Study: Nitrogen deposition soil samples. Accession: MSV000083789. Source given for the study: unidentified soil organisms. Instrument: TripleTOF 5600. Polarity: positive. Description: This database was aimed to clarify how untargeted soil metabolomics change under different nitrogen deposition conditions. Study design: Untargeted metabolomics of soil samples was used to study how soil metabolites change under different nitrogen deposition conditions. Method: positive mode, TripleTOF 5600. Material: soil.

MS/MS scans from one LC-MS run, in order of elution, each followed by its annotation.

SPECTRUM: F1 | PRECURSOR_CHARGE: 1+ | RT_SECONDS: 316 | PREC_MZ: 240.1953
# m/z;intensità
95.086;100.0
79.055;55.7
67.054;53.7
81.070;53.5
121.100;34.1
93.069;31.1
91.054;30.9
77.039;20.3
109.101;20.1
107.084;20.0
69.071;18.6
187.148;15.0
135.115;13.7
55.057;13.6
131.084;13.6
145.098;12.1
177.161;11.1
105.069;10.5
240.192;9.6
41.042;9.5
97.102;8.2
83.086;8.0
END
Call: The ion is C14H26NO2+.
Peak assignments: 67.054 = C5H7+; 69.071 = C5H9+; 77.039 = C6H5+; 79.055 = C6H7+; 81.070 = C6H9+; 83.086 = C6H11+; 91.054 = C7H7+; 93.069 = C7H9+; 95.086 = C7H11+; 97.102 = C7H13+; 105.069 = C8H9+; 107.084 = C8H11+; 109.101 = C8H13+; 121.100 = C9H13+; 187.148 = C14H19+

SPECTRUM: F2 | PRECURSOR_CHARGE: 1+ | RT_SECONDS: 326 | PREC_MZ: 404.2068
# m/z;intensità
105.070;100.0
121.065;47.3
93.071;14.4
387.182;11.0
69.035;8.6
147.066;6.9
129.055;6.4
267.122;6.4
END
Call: The ion is C22H30NO6+.
Peak assignments: 93.071 = C7H9+; 105.070 = C8H9+; 121.065 = C8H9O+; 129.055 = C6H9O3+; 147.066 = C6H11O4+; 267.122 = C14H19O5+; 387.182 = C22H27O6+

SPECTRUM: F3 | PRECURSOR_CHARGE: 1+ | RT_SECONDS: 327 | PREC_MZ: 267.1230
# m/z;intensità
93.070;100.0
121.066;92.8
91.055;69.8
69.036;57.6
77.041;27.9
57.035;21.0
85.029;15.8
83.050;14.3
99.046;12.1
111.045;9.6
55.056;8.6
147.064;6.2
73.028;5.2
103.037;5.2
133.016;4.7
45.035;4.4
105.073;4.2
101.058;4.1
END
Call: The ion is C14H19O5+.
Peak assignments: 55.056 = C4H7+; 73.028 = C3H5O2+; 83.050 = C5H7O+; 85.029 = C4H5O2+; 91.055 = C7H7+; 93.070 = C7H9+; 111.045 = C6H7O2+; 121.066 = C8H9O+; 147.064 = C6H11O4+
Ranked candidates for C14H20O6 [M+H-H2O]+: Cc1ccc(C2OC(CO)C(O)C(C(O)CO)O2)cc1, p=0.06; Cc1ccc(C2OCC(O)C(C(O)C(O)CO)O2)cc1, p=0.06; not listed, p=0.88

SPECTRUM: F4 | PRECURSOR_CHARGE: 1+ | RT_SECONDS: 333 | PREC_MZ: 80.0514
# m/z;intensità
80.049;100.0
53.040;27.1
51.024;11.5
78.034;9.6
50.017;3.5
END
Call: The ion is C5H6N+. Likely class: Pyridines and derivatives.
Peak assignments: 51.024 = C4H3+; 53.040 = C4H5+; 80.049 = C5H6N+ (precursor)

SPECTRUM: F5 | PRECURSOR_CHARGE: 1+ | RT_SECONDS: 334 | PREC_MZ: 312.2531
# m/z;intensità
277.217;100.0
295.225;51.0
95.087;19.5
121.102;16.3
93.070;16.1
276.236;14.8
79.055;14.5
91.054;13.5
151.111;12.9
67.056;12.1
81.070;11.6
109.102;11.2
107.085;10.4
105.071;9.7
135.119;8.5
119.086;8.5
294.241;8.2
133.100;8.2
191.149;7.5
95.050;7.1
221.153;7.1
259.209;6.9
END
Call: The ion is C18H34NO3+.
Peak assignments: 67.056 = C5H7+; 79.055 = C6H7+; 81.070 = C6H9+; 91.054 = C7H7+; 93.070 = C7H9+; 95.050 = C6H7O+; 95.087 = C7H11+; 105.071 = C8H9+; 107.085 = C8H11+; 109.102 = C8H13+; 119.086 = C9H11+; 121.102 = C9H13+; 133.100 = C10H13+; 151.111 = C10H15O+; 277.217 = C18H29O2+; 294.241 = C18H32NO2+; 295.225 = C18H31O3+

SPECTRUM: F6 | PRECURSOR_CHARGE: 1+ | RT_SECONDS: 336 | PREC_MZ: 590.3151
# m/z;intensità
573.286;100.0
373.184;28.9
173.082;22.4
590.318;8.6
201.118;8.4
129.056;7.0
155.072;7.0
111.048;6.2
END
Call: C28H48NO12+; most likely C28H44O12 as [M+NH4]+. No structure assigned.
Peak assignments: 129.056 = C6H9O3+; 173.082 = C8H13O4+; 373.184 = C18H29O8+; 573.286 = C28H45O12+; 590.318 = C28H48NO12+ (precursor)
Ranked candidates for C28H44O12 [M+NH4]+: O=C1CCCCC(=O)OCCCCOC(=O)CCC(=O)OCCCCOC(=O)CCCCC(=O)OCCCCO1 (in silico), p=0.11; not listed, p=0.89

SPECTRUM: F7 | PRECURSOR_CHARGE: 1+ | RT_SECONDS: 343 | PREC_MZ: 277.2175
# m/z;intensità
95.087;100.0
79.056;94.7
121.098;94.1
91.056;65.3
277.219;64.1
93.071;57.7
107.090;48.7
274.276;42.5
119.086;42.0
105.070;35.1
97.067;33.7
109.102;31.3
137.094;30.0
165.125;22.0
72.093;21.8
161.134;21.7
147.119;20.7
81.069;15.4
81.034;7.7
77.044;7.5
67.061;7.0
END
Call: The ion is C18H29O2+. May be an in-source fragment.
Peak assignments: 79.056 = C6H7+; 81.034 = C5H5O+; 81.069 = C6H9+; 93.071 = C7H9+; 95.087 = C7H11+; 105.070 = C8H9+; 109.102 = C8H13+; 119.086 = C9H11+; 147.119 = C11H15+; 161.134 = C12H17+; 277.219 = C18H29O2+ (precursor)

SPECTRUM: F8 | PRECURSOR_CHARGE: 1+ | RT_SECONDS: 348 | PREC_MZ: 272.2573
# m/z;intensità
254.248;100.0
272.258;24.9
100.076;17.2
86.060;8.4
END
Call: The ion is C16H34NO2+. May be an in-source fragment.
Peak assignments: 86.060 = C4H8NO+; 100.076 = C5H10NO+; 254.248 = C16H32NO+; 272.258 = C16H34NO2+ (precursor)

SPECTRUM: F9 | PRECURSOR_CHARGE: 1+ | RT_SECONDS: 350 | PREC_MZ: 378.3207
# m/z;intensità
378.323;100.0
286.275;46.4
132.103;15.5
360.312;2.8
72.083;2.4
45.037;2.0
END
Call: The ion is C20H44NO5+.
Peak assignments: 132.103 = C6H14NO2+; 286.275 = C17H36NO2+; 360.312 = C20H42NO4+; 378.323 = C20H44NO5+ (precursor)
Ranked candidates for C20H44NO5 [M]+: CCCCCCCCCCCC[N+](CCO)(CC(O)CO)CC(O)CO (in silico), p=0.20; not listed, p=0.80

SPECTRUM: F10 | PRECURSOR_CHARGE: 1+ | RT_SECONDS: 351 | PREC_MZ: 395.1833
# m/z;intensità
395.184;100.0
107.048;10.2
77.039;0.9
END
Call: The ion is C22H28NaO5+. This ion alone may not settle the call.
Peak assignments: 77.039 = C6H5+; 395.184 = C22H28NaO5+ (precursor)

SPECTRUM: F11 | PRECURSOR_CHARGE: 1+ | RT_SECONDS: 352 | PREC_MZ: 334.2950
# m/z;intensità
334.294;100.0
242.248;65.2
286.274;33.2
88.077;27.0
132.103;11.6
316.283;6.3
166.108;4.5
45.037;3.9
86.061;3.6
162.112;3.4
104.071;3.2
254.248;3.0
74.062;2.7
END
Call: C18H40NO4+; most likely C18H39NO4 as [M+H]+. No structure assigned. Likely class: Organonitrogen compounds.
Peak assignments: 74.062 = C3H8NO+; 86.061 = C4H8NO+; 88.077 = C4H10NO+; 104.071 = C4H10NO2+; 132.103 = C6H14NO2+; 162.112 = C7H16NO3+; 166.108 = C6H16NO4+; 242.248 = C15H32NO+; 254.248 = C16H32NO+; 286.274 = C17H36NO2+; 316.283 = C18H38NO3+; 334.294 = C18H40NO4+ (precursor)
Ranked candidates for C18H39NO4 [M+H]+: CCCCCCCCCCCC[N+]([O-])(CCO)CCOCCO (in silico), p=0.12; 3-[2,3-dihydroxypropyl(dodecyl)amino]propane-1,2-diol, CCCCCCCCCCCCN(CC(O)CO)CC(O)CO, p=0.11; not listed, p=0.77

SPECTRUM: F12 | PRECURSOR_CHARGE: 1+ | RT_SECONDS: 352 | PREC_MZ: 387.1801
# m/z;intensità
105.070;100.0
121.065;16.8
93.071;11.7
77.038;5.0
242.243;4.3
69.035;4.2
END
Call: C22H27O6+; most likely C22H26O6 as [M+H]+. No structure assigned.
Peak assignments: 69.035 = C4H5O+; 77.038 = C6H5+; 93.071 = C7H9+; 105.070 = C8H9+; 121.065 = C8H9O+
Ranked candidates for C22H26O6 [M+H]+: Cc1ccc(C2OC3COC(c4ccc(C)cc4)OC3C(C(O)CO)O2)cc1, p=0.51; Cc1ccc(C2OCC(C3OC(c4ccc(C)cc4)OC3C(O)CO)O2)cc1, p=0.05; Cc1ccc(C2OCC(C(O)C(O)C3COC(c4ccc(C)cc4)O3)O2)cc1, p=0.04; not listed, p=0.40
